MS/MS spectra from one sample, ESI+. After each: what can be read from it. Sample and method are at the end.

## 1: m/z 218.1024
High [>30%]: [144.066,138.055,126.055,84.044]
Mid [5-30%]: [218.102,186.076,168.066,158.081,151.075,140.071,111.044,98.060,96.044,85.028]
Ion formula C9H16NO5+; adduct and structure open. May be an in-source fragment. Estimated probability 1.00. Elutes at 105 s.
Assigned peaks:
84.044: C4H6NO+
85.028: C4H5O2+
96.044: C5H6NO+
98.060: C5H8NO+
111.044: C6H7O2+
126.055: C6H8NO2+ (loss of C3H8O3)
138.055: C7H8NO2+ (loss of C2H8O3)
140.071: C7H10NO2+ (loss of C2H6O3)
144.066: C6H10NO3+ (loss of C3H6O2)
158.081: C7H12NO3+ (loss of C2H4O2)
168.066: C8H10NO3+ (loss of CH6O2)
186.076: C8H12NO4+ (loss of CH4O)
218.102: precursor

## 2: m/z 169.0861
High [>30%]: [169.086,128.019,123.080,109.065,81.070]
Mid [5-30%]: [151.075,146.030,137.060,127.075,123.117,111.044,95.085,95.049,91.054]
Ion formula C9H13O3+; adduct and structure open. Estimated probability 1.00. Elutes at 102 s.
Assigned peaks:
81.070: C6H9+ (loss of C3H4O3)
91.054: C7H7+ (loss of C2H6O3)
95.049: C6H7O+ (loss of C3H6O2)
95.085: C7H11+ (loss of C2H2O3)
109.065: C7H9O+ (loss of C2H4O2)
111.044: C6H7O2+ (loss of C3H6O)
123.080: C8H11O+ (loss of CH2O2)
127.075: C7H11O2+ (loss of C2H2O)
137.060: C8H9O2+ (loss of CH4O)
151.075: C9H11O2+ (loss of H2O)
169.086: precursor

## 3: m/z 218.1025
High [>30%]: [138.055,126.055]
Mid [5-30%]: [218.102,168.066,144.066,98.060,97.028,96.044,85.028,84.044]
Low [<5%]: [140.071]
Ion formula C9H16NO5+; adduct and structure open. Class: Organooxygen compounds. May be an in-source fragment. Estimated probability 1.00. Elutes at 113 s.
Assigned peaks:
84.044: C4H6NO+
85.028: C4H5O2+
96.044: C5H6NO+
97.028: C5H5O2+
98.060: C5H8NO+
126.055: C6H8NO2+ (loss of C3H8O3)
138.055: C7H8NO2+ (loss of C2H8O3)
140.071: C7H10NO2+ (loss of C2H6O3)
144.066: C6H10NO3+ (loss of C3H6O2)
168.066: C8H10NO3+ (loss of CH6O2)
218.102: precursor

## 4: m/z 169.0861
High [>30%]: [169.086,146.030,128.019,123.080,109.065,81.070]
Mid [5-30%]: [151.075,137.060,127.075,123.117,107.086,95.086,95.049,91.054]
Ion formula C9H13O3+; adduct and structure open. Estimated probability 1.00. Elutes at 133 s.
Assigned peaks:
81.070: C6H9+ (loss of C3H4O3)
91.054: C7H7+ (loss of C2H6O3)
95.049: C6H7O+ (loss of C3H6O2)
95.086: C7H11+ (loss of C2H2O3)
107.086: C8H11+ (loss of CH2O3)
109.065: C7H9O+ (loss of C2H4O2)
123.080: C8H11O+ (loss of CH2O2)
127.075: C7H11O2+ (loss of C2H2O)
137.060: C8H9O2+ (loss of CH4O)
151.075: C9H11O2+ (loss of H2O)
169.086: precursor

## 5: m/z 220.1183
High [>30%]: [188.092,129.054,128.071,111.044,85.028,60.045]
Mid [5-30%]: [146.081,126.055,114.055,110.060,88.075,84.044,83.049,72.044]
C9H18NO5+; most likely C9H17NO5 as [M+H]+. No structure assigned. Class: Organooxygen compounds. Estimated probability 0.96. Elutes at 112 s.
Assigned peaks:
60.045: C2H6NO+
72.044: C3H6NO+
83.049: C5H7O+
84.044: C4H6NO+
85.028: C4H5O2+
88.075: C4H10NO+
110.060: C6H8NO+
111.044: C6H7O2+
114.055: C5H8NO2+
126.055: C6H8NO2+ (loss of C3H10O3)
128.071: C6H10NO2+ (loss of C3H8O3)
129.054: C6H9O3+ (loss of C3H9NO2)
146.081: C6H12NO3+ (loss of C3H6O2)
188.092: C8H14NO4+ (loss of CH4O)

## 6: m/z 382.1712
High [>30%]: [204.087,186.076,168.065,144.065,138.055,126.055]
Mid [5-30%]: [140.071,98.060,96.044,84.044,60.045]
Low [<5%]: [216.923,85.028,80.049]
C15H28NO10+; most likely C15H27NO10 as [M+H]+. No structure assigned. Class: Organooxygen compounds. Estimated probability 0.98. Elutes at 117 s.
Assigned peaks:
60.045: C2H6NO+
80.049: C5H6N+
84.044: C4H6NO+
85.028: C4H5O2+
96.044: C5H6NO+
98.060: C5H8NO+
126.055: C6H8NO2+
138.055: C7H8NO2+
140.071: C7H10NO2+
144.065: C6H10NO3+
168.065: C8H10NO3+
186.076: C8H12NO4+
204.087: C8H14NO5+

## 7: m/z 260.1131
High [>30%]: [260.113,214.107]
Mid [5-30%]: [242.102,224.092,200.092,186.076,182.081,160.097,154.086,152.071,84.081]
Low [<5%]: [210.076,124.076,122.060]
C11H18NO6+; most likely C11H17NO6 as [M+H]+. No structure assigned. Class: Carboxylic acids and derivatives. Estimated probability 0.96. Elutes at 98 s.
Assigned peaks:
84.081: C5H10N+
122.060: C7H8NO+
124.076: C7H10NO+
152.071: C8H10NO2+
154.086: C8H12NO2+
160.097: C7H14NO3+
182.081: C9H12NO3+ (loss of C2H6O3)
186.076: C8H12NO4+ (loss of C3H6O2)
200.092: C9H14NO4+ (loss of C2H4O2)
210.076: C10H12NO4+ (loss of CH6O2)
214.107: C10H16NO4+ (loss of CH2O2)
224.092: C11H14NO4+ (loss of 2 H2O)
242.102: C11H16NO5+ (loss of H2O)
260.113: precursor

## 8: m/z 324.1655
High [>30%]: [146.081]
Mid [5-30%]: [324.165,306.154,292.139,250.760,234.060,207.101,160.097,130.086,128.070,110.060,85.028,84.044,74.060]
Ion formula C13H26NO8+; adduct and structure open. Class: Organooxygen compounds. Estimated probability 0.99. Elutes at 107 s.
Assigned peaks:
74.060: C3H8NO+
84.044: C4H6NO+
85.028: C4H5O2+
110.060: C6H8NO+
128.070: C6H10NO2+
130.086: C6H12NO2+
146.081: C6H12NO3+
160.097: C7H14NO3+
207.101: C12H15O3+
292.139: C12H22NO7+ (loss of CH4O)
306.154: C13H24NO7+ (loss of H2O)
324.165: precursor

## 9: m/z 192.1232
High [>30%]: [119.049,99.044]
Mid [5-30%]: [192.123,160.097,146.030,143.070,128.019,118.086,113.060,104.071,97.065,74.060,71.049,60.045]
Ion formula C8H18NO4+; adduct and structure open. Estimated probability 1.00. Elutes at 106 s.
Assigned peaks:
60.045: C2H6NO+
71.049: C4H7O+
74.060: C3H8NO+
97.065: C6H9O+ (loss of C2H9NO3)
99.044: C5H7O2+ (loss of C3H11NO2)
104.071: C4H10NO2+ (loss of C4H8O2)
113.060: C6H9O2+ (loss of C2H9NO2)
118.086: C5H12NO2+ (loss of C3H6O2)
143.070: C7H11O3+ (loss of CH7NO)
160.097: C7H14NO3+ (loss of CH4O)
192.123: precursor

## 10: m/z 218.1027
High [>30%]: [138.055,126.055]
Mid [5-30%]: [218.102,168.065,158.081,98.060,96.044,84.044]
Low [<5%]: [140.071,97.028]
Ion formula C9H16NO5+; adduct and structure open. Class: Organooxygen compounds. May be an in-source fragment. Estimated probability 1.00. Elutes at 92 s.
Assigned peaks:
84.044: C4H6NO+
96.044: C5H6NO+
97.028: C5H5O2+
98.060: C5H8NO+
126.055: C6H8NO2+ (loss of C3H8O3)
138.055: C7H8NO2+ (loss of C2H8O3)
140.071: C7H10NO2+ (loss of C2H6O3)
158.081: C7H12NO3+ (loss of C2H4O2)
168.065: C8H10NO3+ (loss of CH6O2)
218.102: precursor

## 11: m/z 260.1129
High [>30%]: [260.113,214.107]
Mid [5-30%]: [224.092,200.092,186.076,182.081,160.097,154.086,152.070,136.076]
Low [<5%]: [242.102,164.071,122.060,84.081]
C11H18NO6+; most likely C11H17NO6 as [M+H]+. No structure assigned. Class: Carboxylic acids and derivatives. Estimated probability 0.95. Elutes at 104 s.
Assigned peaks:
84.081: C5H10N+
122.060: C7H8NO+
136.076: C8H10NO+
152.070: C8H10NO2+
154.086: C8H12NO2+
160.097: C7H14NO3+
164.071: C9H10NO2+ (loss of C2H8O4)
182.081: C9H12NO3+ (loss of C2H6O3)
186.076: C8H12NO4+ (loss of C3H6O2)
200.092: C9H14NO4+ (loss of C2H4O2)
214.107: C10H16NO4+ (loss of CH2O2)
224.092: C11H14NO4+ (loss of 2 H2O)
242.102: C11H16NO5+ (loss of H2O)
260.113: precursor

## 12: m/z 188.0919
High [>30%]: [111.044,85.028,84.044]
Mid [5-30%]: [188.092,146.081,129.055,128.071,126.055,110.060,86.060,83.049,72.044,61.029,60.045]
Ion formula C8H14NO4+; adduct and structure open. Class: Organooxygen compounds. May be an in-source fragment. Estimated probability 1.00. Elutes at 115 s.
Assigned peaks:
60.045: C2H6NO+
61.029: C2H5O2+
72.044: C3H6NO+
83.049: C5H7O+
84.044: C4H6NO+
85.028: C4H5O2+
86.060: C4H8NO+
110.060: C6H8NO+ (loss of C2H6O3)
111.044: C6H7O2+ (loss of C2H7NO2)
126.055: C6H8NO2+ (loss of C2H6O2)
128.071: C6H10NO2+ (loss of C2H4O2)
129.055: C6H9O3+ (loss of C2H5NO)
146.081: C6H12NO3+ (loss of C2H2O)
188.092: precursor

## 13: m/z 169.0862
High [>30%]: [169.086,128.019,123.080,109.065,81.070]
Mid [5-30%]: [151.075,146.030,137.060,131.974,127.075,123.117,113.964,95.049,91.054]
Ion formula C9H13O3+; adduct and structure open. Estimated probability 1.00. Elutes at 76 s.
Assigned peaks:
81.070: C6H9+ (loss of C3H4O3)
91.054: C7H7+ (loss of C2H6O3)
95.049: C6H7O+ (loss of C3H6O2)
109.065: C7H9O+ (loss of C2H4O2)
123.080: C8H11O+ (loss of CH2O2)
127.075: C7H11O2+ (loss of C2H2O)
137.060: C8H9O2+ (loss of CH4O)
151.075: C9H11O2+ (loss of H2O)
169.086: precursor

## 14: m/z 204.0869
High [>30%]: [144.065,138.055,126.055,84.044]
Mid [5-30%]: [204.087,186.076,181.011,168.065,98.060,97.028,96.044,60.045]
Ion formula C8H14NO5+; adduct and structure open. Class: Organooxygen compounds. May be an in-source fragment. Estimated probability 1.00. Elutes at 74 s.
Assigned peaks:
60.045: C2H6NO+
84.044: C4H6NO+
96.044: C5H6NO+
97.028: C5H5O2+
98.060: C5H8NO+
126.055: C6H8NO2+ (loss of C2H6O3)
138.055: C7H8NO2+ (loss of CH6O3)
144.065: C6H10NO3+ (loss of C2H4O2)
168.065: C8H10NO3+ (loss of 2 H2O)
186.076: C8H12NO4+ (loss of H2O)
204.087: precursor

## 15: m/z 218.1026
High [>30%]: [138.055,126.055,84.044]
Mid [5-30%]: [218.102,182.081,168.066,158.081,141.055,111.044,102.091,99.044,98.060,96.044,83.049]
Ion formula C9H16NO5+; adduct and structure open. May be an in-source fragment. Estimated probability 1.00. Elutes at 131 s.
Assigned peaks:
83.049: C5H7O+
84.044: C4H6NO+
96.044: C5H6NO+
98.060: C5H8NO+
99.044: C5H7O2+
102.091: C5H12NO+
111.044: C6H7O2+
126.055: C6H8NO2+ (loss of C3H8O3)
138.055: C7H8NO2+ (loss of C2H8O3)
141.055: C7H9O3+ (loss of C2H7NO2)
158.081: C7H12NO3+ (loss of C2H4O2)
168.066: C8H10NO3+ (loss of CH6O2)
182.081: C9H12NO3+ (loss of 2 H2O)
218.102: precursor

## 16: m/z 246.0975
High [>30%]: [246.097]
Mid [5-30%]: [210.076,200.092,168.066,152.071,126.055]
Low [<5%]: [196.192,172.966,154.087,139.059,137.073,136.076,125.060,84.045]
Ion formula C10H16NO6+; adduct and structure open. Class: Carboxylic acids and derivatives. Estimated probability 0.96. Elutes at 72 s.
Chance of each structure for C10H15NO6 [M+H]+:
0.10 Mycosporine glycine, COC1=C(NCC(=O)O)CC(O)(CO)CC1=O
0.07 5-[(4-carboxy-2-oxobutyl)amino]-4-oxopentanoic acid, O=C(O)CCC(=O)CNCC(=O)CCC(=O)O
0.83 not listed
Assigned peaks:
84.045: C4H6NO+
125.060: C7H9O2+
126.055: C6H8NO2+
136.076: C8H10NO+
152.071: C8H10NO2+ (loss of C2H6O4)
154.087: C8H12NO2+ (loss of C2H4O4)
168.066: C8H10NO3+ (loss of C2H6O3)
200.092: C9H14NO4+ (loss of CH2O2)
210.076: C10H12NO4+ (loss of 2 H2O)
246.097: precursor

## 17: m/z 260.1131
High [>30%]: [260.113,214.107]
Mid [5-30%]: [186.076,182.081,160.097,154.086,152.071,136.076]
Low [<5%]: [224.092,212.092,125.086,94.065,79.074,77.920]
C11H18NO6+; most likely C11H17NO6 as [M+H]+. No structure assigned. Class: Carboxylic acids and derivatives. Estimated probability 0.86. Elutes at 80 s.
Chance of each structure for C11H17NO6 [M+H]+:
0.11 COC(=O)CNC1=C(OC)C(=O)CC(O)(CO)C1
0.11 COC1=C(NC(C)C(=O)O)CC(O)(CO)CC1=O
0.78 not listed
Assigned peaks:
94.065: C6H8N+
136.076: C8H10NO+
152.071: C8H10NO2+
154.086: C8H12NO2+
160.097: C7H14NO3+
182.081: C9H12NO3+ (loss of C2H6O3)
186.076: C8H12NO4+ (loss of C3H6O2)
212.092: C10H14NO4+ (loss of CH4O2)
214.107: C10H16NO4+ (loss of CH2O2)
224.092: C11H14NO4+ (loss of 2 H2O)
260.113: precursor

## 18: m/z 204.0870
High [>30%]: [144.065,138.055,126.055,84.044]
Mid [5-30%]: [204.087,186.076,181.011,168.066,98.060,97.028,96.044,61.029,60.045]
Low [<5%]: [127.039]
Ion formula C8H14NO5+; adduct and structure open. Class: Organooxygen compounds. May be an in-source fragment. Estimated probability 1.00. Elutes at 96 s.
Assigned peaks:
60.045: C2H6NO+
61.029: C2H5O2+
84.044: C4H6NO+
96.044: C5H6NO+
97.028: C5H5O2+
98.060: C5H8NO+
126.055: C6H8NO2+ (loss of C2H6O3)
127.039: C6H7O3+ (loss of C2H7NO2)
138.055: C7H8NO2+ (loss of CH6O3)
144.065: C6H10NO3+ (loss of C2H4O2)
168.066: C8H10NO3+ (loss of 2 H2O)
186.076: C8H12NO4+ (loss of H2O)
204.087: precursor

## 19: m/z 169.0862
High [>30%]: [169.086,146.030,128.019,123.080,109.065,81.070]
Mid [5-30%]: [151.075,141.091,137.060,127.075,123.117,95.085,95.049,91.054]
Ion formula C9H13O3+; adduct and structure open. Estimated probability 1.00. Elutes at 114 s.
Assigned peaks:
81.070: C6H9+ (loss of C3H4O3)
91.054: C7H7+ (loss of C2H6O3)
95.049: C6H7O+ (loss of C3H6O2)
95.085: C7H11+ (loss of C2H2O3)
109.065: C7H9O+ (loss of C2H4O2)
123.080: C8H11O+ (loss of CH2O2)
127.075: C7H11O2+ (loss of C2H2O)
137.060: C8H9O2+ (loss of CH4O)
141.091: C8H13O2+ (loss of CO)
151.075: C9H11O2+ (loss of H2O)
169.086: precursor

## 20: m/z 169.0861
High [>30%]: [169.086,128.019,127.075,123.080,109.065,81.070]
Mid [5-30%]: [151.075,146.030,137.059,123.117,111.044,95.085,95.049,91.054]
Ion formula C9H13O3+; adduct and structure open. Estimated probability 1.00. Elutes at 108 s.
Assigned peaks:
81.070: C6H9+ (loss of C3H4O3)
91.054: C7H7+ (loss of C2H6O3)
95.049: C6H7O+ (loss of C3H6O2)
95.085: C7H11+ (loss of C2H2O3)
109.065: C7H9O+ (loss of C2H4O2)
111.044: C6H7O2+ (loss of C3H6O)
123.080: C8H11O+ (loss of CH2O2)
127.075: C7H11O2+ (loss of C2H2O)
137.059: C8H9O2+ (loss of CH4O)
151.075: C9H11O2+ (loss of H2O)
169.086: precursor

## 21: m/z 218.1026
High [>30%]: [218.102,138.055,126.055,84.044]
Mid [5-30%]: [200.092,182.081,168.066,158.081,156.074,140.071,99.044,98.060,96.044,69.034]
Ion formula C9H16NO5+; adduct and structure open. Class: Organooxygen compounds. May be an in-source fragment. Estimated probability 1.00. Elutes at 97 s.
Assigned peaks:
69.034: C4H5O+
84.044: C4H6NO+
96.044: C5H6NO+
98.060: C5H8NO+
99.044: C5H7O2+
126.055: C6H8NO2+ (loss of C3H8O3)
138.055: C7H8NO2+ (loss of C2H8O3)
140.071: C7H10NO2+ (loss of C2H6O3)
158.081: C7H12NO3+ (loss of C2H4O2)
168.066: C8H10NO3+ (loss of CH6O2)
182.081: C9H12NO3+ (loss of 2 H2O)
200.092: C9H14NO4+ (loss of H2O)
218.102: precursor

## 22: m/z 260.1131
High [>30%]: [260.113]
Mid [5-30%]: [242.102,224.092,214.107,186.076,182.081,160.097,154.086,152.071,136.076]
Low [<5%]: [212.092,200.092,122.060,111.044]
C11H18NO6+; most likely C11H17NO6 as [M+H]+. No structure assigned. Class: Carboxylic acids and derivatives. Estimated probability 0.94. Elutes at 116 s.
Assigned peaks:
111.044: C6H7O2+
122.060: C7H8NO+
136.076: C8H10NO+
152.071: C8H10NO2+
154.086: C8H12NO2+
160.097: C7H14NO3+
182.081: C9H12NO3+ (loss of C2H6O3)
186.076: C8H12NO4+ (loss of C3H6O2)
200.092: C9H14NO4+ (loss of C2H4O2)
212.092: C10H14NO4+ (loss of CH4O2)
214.107: C10H16NO4+ (loss of CH2O2)
224.092: C11H14NO4+ (loss of 2 H2O)
242.102: C11H16NO5+ (loss of H2O)
260.113: precursor

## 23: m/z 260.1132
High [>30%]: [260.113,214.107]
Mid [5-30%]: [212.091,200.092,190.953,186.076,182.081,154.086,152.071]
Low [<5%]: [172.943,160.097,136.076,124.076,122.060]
C11H18NO6+; most likely C11H17NO6 as [M+H]+. No structure assigned. Class: Carboxylic acids and derivatives. Estimated probability 0.91. Elutes at 74 s.
Assigned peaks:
122.060: C7H8NO+
124.076: C7H10NO+
136.076: C8H10NO+
152.071: C8H10NO2+
154.086: C8H12NO2+
160.097: C7H14NO3+
182.081: C9H12NO3+ (loss of C2H6O3)
186.076: C8H12NO4+ (loss of C3H6O2)
200.092: C9H14NO4+ (loss of C2H4O2)
212.091: C10H14NO4+ (loss of CH4O2)
214.107: C10H16NO4+ (loss of CH2O2)
260.113: precursor

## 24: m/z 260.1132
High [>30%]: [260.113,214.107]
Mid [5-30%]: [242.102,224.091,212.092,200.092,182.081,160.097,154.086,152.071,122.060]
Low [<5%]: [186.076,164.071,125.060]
C11H18NO6+; most likely C11H17NO6 as [M+H]+. No structure assigned. Class: Carboxylic acids and derivatives. Estimated probability 0.96. Elutes at 122 s.
Assigned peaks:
122.060: C7H8NO+
125.060: C7H9O2+
152.071: C8H10NO2+
154.086: C8H12NO2+
160.097: C7H14NO3+
164.071: C9H10NO2+ (loss of C2H8O4)
182.081: C9H12NO3+ (loss of C2H6O3)
186.076: C8H12NO4+ (loss of C3H6O2)
200.092: C9H14NO4+ (loss of C2H4O2)
212.092: C10H14NO4+ (loss of CH4O2)
214.107: C10H16NO4+ (loss of CH2O2)
224.091: C11H14NO4+ (loss of 2 H2O)
242.102: C11H16NO5+ (loss of H2O)
260.113: precursor

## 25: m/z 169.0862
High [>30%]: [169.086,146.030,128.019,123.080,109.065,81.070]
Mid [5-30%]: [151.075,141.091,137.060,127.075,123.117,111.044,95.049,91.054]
Ion formula C9H13O3+; adduct and structure open. Estimated probability 1.00. Elutes at 95 s.
Assigned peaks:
81.070: C6H9+ (loss of C3H4O3)
91.054: C7H7+ (loss of C2H6O3)
95.049: C6H7O+ (loss of C3H6O2)
109.065: C7H9O+ (loss of C2H4O2)
111.044: C6H7O2+ (loss of C3H6O)
123.080: C8H11O+ (loss of CH2O2)
127.075: C7H11O2+ (loss of C2H2O)
137.060: C8H9O2+ (loss of CH4O)
141.091: C8H13O2+ (loss of CO)
151.075: C9H11O2+ (loss of H2O)
169.086: precursor

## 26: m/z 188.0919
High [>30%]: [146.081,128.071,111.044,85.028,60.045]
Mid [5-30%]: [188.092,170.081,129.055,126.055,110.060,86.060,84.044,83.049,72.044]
Ion formula C8H14NO4+; adduct and structure open. Class: Organooxygen compounds. May be an in-source fragment. Estimated probability 1.00. Elutes at 109 s.
Assigned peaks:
60.045: C2H6NO+
72.044: C3H6NO+
83.049: C5H7O+
84.044: C4H6NO+
85.028: C4H5O2+
86.060: C4H8NO+
110.060: C6H8NO+ (loss of C2H6O3)
111.044: C6H7O2+ (loss of C2H7NO2)
126.055: C6H8NO2+ (loss of C2H6O2)
128.071: C6H10NO2+ (loss of C2H4O2)
129.055: C6H9O3+ (loss of C2H5NO)
146.081: C6H12NO3+ (loss of C2H2O)
170.081: C8H12NO3+ (loss of H2O)
188.092: precursor

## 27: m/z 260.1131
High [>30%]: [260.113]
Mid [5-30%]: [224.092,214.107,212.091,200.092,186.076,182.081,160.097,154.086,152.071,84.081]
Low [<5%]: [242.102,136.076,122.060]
C11H18NO6+; most likely C11H17NO6 as [M+H]+. No structure assigned. Class: Carboxylic acids and derivatives. Estimated probability 0.95. Elutes at 110 s.
Assigned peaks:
84.081: C5H10N+
122.060: C7H8NO+
136.076: C8H10NO+
152.071: C8H10NO2+
154.086: C8H12NO2+
160.097: C7H14NO3+
182.081: C9H12NO3+ (loss of C2H6O3)
186.076: C8H12NO4+ (loss of C3H6O2)
200.092: C9H14NO4+ (loss of C2H4O2)
212.091: C10H14NO4+ (loss of CH4O2)
214.107: C10H16NO4+ (loss of CH2O2)
224.092: C11H14NO4+ (loss of 2 H2O)
242.102: C11H16NO5+ (loss of H2O)
260.113: precursor

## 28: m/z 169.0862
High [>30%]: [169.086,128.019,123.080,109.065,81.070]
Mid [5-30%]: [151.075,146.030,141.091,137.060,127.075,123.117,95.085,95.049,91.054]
Ion formula C9H13O3+; adduct and structure open. Estimated probability 1.00. Elutes at 121 s.
Assigned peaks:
81.070: C6H9+ (loss of C3H4O3)
91.054: C7H7+ (loss of C2H6O3)
95.049: C6H7O+ (loss of C3H6O2)
95.085: C7H11+ (loss of C2H2O3)
109.065: C7H9O+ (loss of C2H4O2)
123.080: C8H11O+ (loss of CH2O2)
127.075: C7H11O2+ (loss of C2H2O)
137.060: C8H9O2+ (loss of CH4O)
141.091: C8H13O2+ (loss of CO)
151.075: C9H11O2+ (loss of H2O)
169.086: precursor

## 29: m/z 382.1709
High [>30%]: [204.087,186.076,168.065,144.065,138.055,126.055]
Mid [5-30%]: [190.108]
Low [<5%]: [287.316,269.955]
C15H28NO10+; most likely C15H27NO10 as [M+H]+. No structure assigned. Class: Organooxygen compounds. Estimated probability 0.97. Elutes at 130 s.
Assigned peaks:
126.055: C6H8NO2+
138.055: C7H8NO2+
144.065: C6H10NO3+
168.065: C8H10NO3+
186.076: C8H12NO4+
190.108: C8H16NO4+
204.087: C8H14NO5+

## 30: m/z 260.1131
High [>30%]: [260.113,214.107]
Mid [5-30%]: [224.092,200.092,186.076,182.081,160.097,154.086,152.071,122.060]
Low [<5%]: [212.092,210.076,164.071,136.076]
C11H18NO6+; most likely C11H17NO6 as [M+H]+. No structure assigned. Class: Carboxylic acids and derivatives. Estimated probability 0.97. Elutes at 128 s.
Assigned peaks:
122.060: C7H8NO+
136.076: C8H10NO+
152.071: C8H10NO2+
154.086: C8H12NO2+
160.097: C7H14NO3+
164.071: C9H10NO2+ (loss of C2H8O4)
182.081: C9H12NO3+ (loss of C2H6O3)
186.076: C8H12NO4+ (loss of C3H6O2)
200.092: C9H14NO4+ (loss of C2H4O2)
210.076: C10H12NO4+ (loss of CH6O2)
212.092: C10H14NO4+ (loss of CH4O2)
214.107: C10H16NO4+ (loss of CH2O2)
224.092: C11H14NO4+ (loss of 2 H2O)
260.113: precursor

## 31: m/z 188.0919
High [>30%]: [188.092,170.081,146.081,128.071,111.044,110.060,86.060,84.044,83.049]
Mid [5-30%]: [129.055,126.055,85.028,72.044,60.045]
Ion formula C8H14NO4+; adduct and structure open. Class: Organooxygen compounds. May be an in-source fragment. Estimated probability 1.00. Elutes at 133 s.
Assigned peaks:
60.045: C2H6NO+
72.044: C3H6NO+
83.049: C5H7O+
84.044: C4H6NO+
85.028: C4H5O2+
86.060: C4H8NO+
110.060: C6H8NO+ (loss of C2H6O3)
111.044: C6H7O2+ (loss of C2H7NO2)
126.055: C6H8NO2+ (loss of C2H6O2)
128.071: C6H10NO2+ (loss of C2H4O2)
129.055: C6H9O3+ (loss of C2H5NO)
146.081: C6H12NO3+ (loss of C2H2O)
170.081: C8H12NO3+ (loss of H2O)
188.092: precursor

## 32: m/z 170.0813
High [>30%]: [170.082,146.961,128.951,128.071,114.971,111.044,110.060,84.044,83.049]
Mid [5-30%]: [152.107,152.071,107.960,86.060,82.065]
Ion formula C8H12NO3+; adduct and structure open. May be an in-source fragment. Estimated probability 1.00. Elutes at 127 s.
Assigned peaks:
82.065: C5H8N+ (loss of C3H4O3)
83.049: C5H7O+ (loss of C3H5NO2)
84.044: C4H6NO+ (loss of C4H6O2)
86.060: C4H8NO+ (loss of C4H4O2)
110.060: C6H8NO+ (loss of C2H4O2)
111.044: C6H7O2+ (loss of C2H5NO)
128.071: C6H10NO2+ (loss of C2H2O)
152.071: C8H10NO2+ (loss of H2O)
170.082: precursor

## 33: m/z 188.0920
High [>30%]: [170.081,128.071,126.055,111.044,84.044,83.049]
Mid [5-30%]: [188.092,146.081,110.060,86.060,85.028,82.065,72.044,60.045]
Ion formula C8H14NO4+; adduct and structure open. Class: Organooxygen compounds. Estimated probability 1.00. Elutes at 121 s.
Assigned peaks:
60.045: C2H6NO+
72.044: C3H6NO+
82.065: C5H8N+
83.049: C5H7O+
84.044: C4H6NO+
85.028: C4H5O2+
86.060: C4H8NO+
110.060: C6H8NO+ (loss of C2H6O3)
111.044: C6H7O2+ (loss of C2H7NO2)
126.055: C6H8NO2+ (loss of C2H6O2)
128.071: C6H10NO2+ (loss of C2H4O2)
146.081: C6H12NO3+ (loss of C2H2O)
170.081: C8H12NO3+ (loss of H2O)
188.092: precursor

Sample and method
Listed for the study as a whole: Synechococcus, environmental samples
Instrument: Q Exactive
Preparation in this study: Positive mode LC-MS/MS on a Q Exactive; marine dissolved organic matter and algal extracts.
Method: positive mode MS/MS, Q Exactive
Data set: DOM Interlab-LCMS 2021 - lab22
Keywords: interlab study, DOM
